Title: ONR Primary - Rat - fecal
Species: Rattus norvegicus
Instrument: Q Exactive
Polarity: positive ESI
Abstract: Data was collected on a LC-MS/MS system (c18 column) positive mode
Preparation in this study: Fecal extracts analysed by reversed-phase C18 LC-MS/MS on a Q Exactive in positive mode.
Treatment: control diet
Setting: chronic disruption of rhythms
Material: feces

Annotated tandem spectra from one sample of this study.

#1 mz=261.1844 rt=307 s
(55.055, 65) (C4H7+) / (81.070, 154) (C6H9+) / (91.054, 79) (C7H7+) / (93.070, 139) (C7H9+) / (95.086, 229) (C7H11+) / (101.060, 94) (C5H9O2+) / (105.070, 221) (C8H9+) / (107.086, 234) (C8H11+) / (109.101, 120) (C8H13+) / (119.086, 294) (C9H11+) / (121.101, 113) (C9H13+) / (131.086, 80) (C10H11+) / (133.101, 274) (C10H13+) / (145.101, 139) (C11H13+) / (147.117, 337) (C11H15+) / (159.117, 126) (C12H15+) / (161.133, 142) (C12H17+) / (183.117, 123) (C14H15+) / (197.133, 82) (C15H17+) / (199.148, 75) (C15H19+) / (201.128, 74) (C14H17O+) / (201.164, 328) (C15H21+) / (205.123, 76) (C13H17O2+) / (215.144, 79) (C15H19O+) / (215.180, 101) (C16H23+) / (225.164, 178) (C17H21+) / (243.175, 212) (C17H23O+) / (261.185, 999) (C17H25O2+ (precursor))
Best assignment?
The ion is C17H25O2+.

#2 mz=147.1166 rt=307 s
(55.055, 36) (C4H7+) / (67.055, 40) (C5H7+) / (69.070, 24) / (79.055, 44) (C6H7+) / (81.070, 34) (C6H9+) / (91.054, 249) (C7H7+) / (93.070, 33) (C7H9+) / (105.070, 619) (C8H9+) / (106.073, 28) / (117.070, 19) / (119.086, 439) (C9H11+) / (120.089, 19) / (123.965, 111) / (124.015, 23) / (145.101, 36) / (147.117, 999) (C11H15+ (precursor))
Which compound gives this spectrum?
The ion is C11H15+.

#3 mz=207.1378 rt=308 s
(55.055, 49) (C4H7+) / (69.070, 35) / (79.054, 34) / (81.070, 41) (C6H9+) / (84.960, 224) / (91.054, 45) (C7H7+) / (93.070, 113) (C7H9+) / (99.044, 40) (C5H7O2+) / (101.060, 35) / (102.970, 33) / (105.070, 153) (C8H9+) / (107.086, 99) (C8H11+) / (119.086, 206) (C9H11+) / (125.986, 45) / (133.101, 83) (C10H13+) / (143.997, 79) / (145.101, 97) (C11H13+) / (147.117, 999) (C11H15+) / (148.120, 64) / (161.133, 143) (C12H17+) / (171.117, 72) (C13H15+) / (189.128, 170) (C13H17O+) / (207.138, 198) (C13H19O2+ (precursor))
Best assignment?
The ion is C13H19O2+.

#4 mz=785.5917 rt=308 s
(81.070, 285) (C6H9+) / (93.070, 30) / (95.086, 49) (C7H11+) / (109.101, 46) (C8H13+) / (121.101, 49) (C9H13+) / (133.101, 34) / (135.117, 131) (C10H15+) / (147.118, 55) (C11H15+) / (149.133, 53) (C11H17+) / (161.133, 197) (C12H17+) / (163.149, 44) (C12H19+) / (175.148, 79) (C13H19+) / (181.122, 32) / (189.164, 56) (C14H21+) / (195.138, 45) (C12H19O2+) / (201.164, 46) (C15H21+) / (215.180, 49) (C16H23+) / (221.154, 103) (C14H21O2+) / (243.211, 40) / (247.169, 52) (C16H23O2+) / (275.200, 62) / (321.260, 31) / (339.270, 63) (C24H35O+) / (357.279, 999) (C24H37O2+) / (358.283, 107)
Identity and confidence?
The ion is C48H81O8+.
Ranked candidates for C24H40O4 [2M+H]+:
Hyodeoxycholic acid, CC(CCC(=O)O)C1CCC2C3CC(O)C4CC(O)CCC4(C)C3CCC12C: 30%
ChenoDeoxyCholic acid, CC(CCC(=O)O)C1CCC2C3C(O)CC4CC(O)CCC4(C)C3CCC12C: 12%
CC(CCC(=O)O)C1CCC2C3CCC4CC(O)CCC4(C)C3C(O)CC12C: 4%
none of these: 54%

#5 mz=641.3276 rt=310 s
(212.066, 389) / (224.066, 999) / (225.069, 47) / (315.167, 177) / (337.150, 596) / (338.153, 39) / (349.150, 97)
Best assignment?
Unassigned.

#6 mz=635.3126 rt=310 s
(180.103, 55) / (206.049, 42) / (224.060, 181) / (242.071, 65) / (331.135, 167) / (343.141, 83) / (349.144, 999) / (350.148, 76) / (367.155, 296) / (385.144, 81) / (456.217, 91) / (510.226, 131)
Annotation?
No annotation.

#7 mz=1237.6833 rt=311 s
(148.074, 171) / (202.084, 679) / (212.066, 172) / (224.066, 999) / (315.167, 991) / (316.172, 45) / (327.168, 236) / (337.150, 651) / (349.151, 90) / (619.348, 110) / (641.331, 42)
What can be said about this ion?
Not annotated.

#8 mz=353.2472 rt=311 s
(81.070, 418) (C6H9+) / (93.070, 235) (C7H9+) / (95.086, 426) (C7H11+) / (105.070, 407) (C8H9+) / (107.086, 420) (C8H11+) / (109.101, 422) (C8H13+) / (119.086, 348) (C9H11+) / (121.101, 360) (C9H13+) / (131.086, 220) (C10H11+) / (133.101, 417) (C10H13+) / (135.117, 353) (C10H15+) / (145.101, 589) (C11H13+) / (147.117, 518) (C11H15+) / (149.132, 273) (C11H17+) / (159.117, 999) (C12H15+) / (161.133, 492) (C12H17+) / (173.133, 353) (C13H17+) / (185.132, 257) (C14H17+) / (187.148, 211) (C14H19+) / (199.148, 402) (C15H19+) / (201.164, 273) (C15H21+) / (213.164, 419) (C16H21+) / (215.180, 356) (C16H23+) / (227.179, 204) (C17H23+) / (309.257, 644) (C23H33+) / (319.243, 228) / (337.252, 555) / (339.268, 345)
What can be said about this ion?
Ion formula probably C24H33O2+. Possibly formed in the source.

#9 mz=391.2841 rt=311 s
(81.070, 182) (C6H9+) / (93.070, 119) (C7H9+) / (95.086, 240) (C7H11+) / (105.070, 212) (C8H9+) / (107.086, 169) (C8H11+) / (109.101, 125) (C8H13+) / (119.086, 136) (C9H11+) / (121.101, 166) (C9H13+) / (131.086, 121) (C10H11+) / (133.101, 270) (C10H13+) / (135.117, 153) (C10H15+) / (145.101, 208) (C11H13+) / (147.117, 238) (C11H15+) / (149.132, 119) (C11H17+) / (159.117, 617) (C12H15+) / (161.133, 256) (C12H17+) / (173.133, 155) (C13H17+) / (185.132, 122) (C14H17+) / (199.148, 204) (C15H19+) / (213.164, 180) (C16H21+) / (215.180, 167) (C16H23+) / (309.257, 205) (C23H33+) / (319.241, 121) (C24H31+) / (327.268, 283) (C23H35O+) / (337.252, 256) (C24H33O+) / (355.263, 965) (C24H35O2+) / (356.265, 114) / (373.274, 999) (C24H37O3+)
Which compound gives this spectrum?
The ion is C24H39O4+. Likely class: Steroids and steroid derivatives.

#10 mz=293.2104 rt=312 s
(55.055, 175) (C4H7+) / (67.055, 335) (C5H7+) / (69.070, 219) (C5H9+) / (79.055, 214) (C6H7+) / (81.070, 558) (C6H9+) / (83.086, 157) (C6H11+) / (93.070, 324) (C7H9+) / (95.049, 303) (C6H7O+) / (95.086, 296) (C7H11+) / (107.086, 251) (C8H11+) / (108.081, 174) / (109.101, 341) (C8H13+) / (119.085, 106) (C9H11+) / (121.102, 325) (C9H13+) / (123.080, 101) (C8H11O+) / (131.086, 178) (C10H11+) / (133.101, 179) (C10H13+) / (135.081, 169) (C9H11O+) / (135.117, 206) (C10H15+) / (147.117, 197) (C11H15+) / (149.096, 182) (C10H13O+) / (151.112, 367) (C10H15O+) / (153.091, 316) (C9H13O2+) / (163.112, 166) (C11H15O+) / (167.108, 100) (C10H15O2+) / (168.102, 534) / (275.200, 469) (C18H27O2+) / (293.210, 999) (C18H29O3+ (precursor))
What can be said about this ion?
The ion is C18H29O3+. Likely class: Fatty Acyls.

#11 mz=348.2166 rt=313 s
(95.086, 35) / (109.101, 181) (C8H13+) / (133.101, 32) / (157.101, 79) (C12H13+) / (163.076, 36) / (189.091, 93) (C12H13O2+) / (203.107, 503) (C13H15O2+) / (215.107, 61) (C14H15O2+) / (239.180, 125) (C18H23+) / (267.175, 30) / (285.185, 999) (C19H25O2+) / (286.188, 103) / (348.218, 127) (C20H30NO4+ (precursor))
What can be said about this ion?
Likely formula C20H26O4 ([M+NH4]+, ion C20H30NO4+). Likely class: Prenol lipids.
Ranked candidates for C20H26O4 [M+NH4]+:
CC(C(=O)O)c1ccc2c(c1)CCC1C(C)(C(=O)O)CCCC21C: 36%
none of these: 64%

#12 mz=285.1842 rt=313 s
(67.055, 66) (C5H7+) / (81.070, 77) (C6H9+) / (93.070, 58) (C7H9+) / (95.086, 185) (C7H11+) / (109.101, 671) (C8H13+) / (117.070, 66) (C9H9+) / (119.086, 37) / (121.101, 82) (C9H13+) / (131.086, 999) (C10H11+) / (132.089, 35) / (133.101, 565) (C10H13+) / (135.080, 37) / (143.086, 225) (C11H11+) / (145.101, 51) (C11H13+) / (157.101, 252) (C12H13+) / (163.076, 326) (C10H11O2+) / (169.101, 66) (C13H13+) / (171.117, 32) / (177.091, 33) / (183.117, 118) (C14H15+) / (189.091, 160) (C12H13O2+) / (197.132, 34) / (203.107, 216) (C13H15O2+) / (215.107, 120) (C14H15O2+) / (229.123, 68) (C15H17O2+) / (239.180, 408) (C18H23+) / (240.183, 41) / (285.185, 783) (C19H25O2+ (precursor))
What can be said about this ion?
The ion is C19H25O2+.
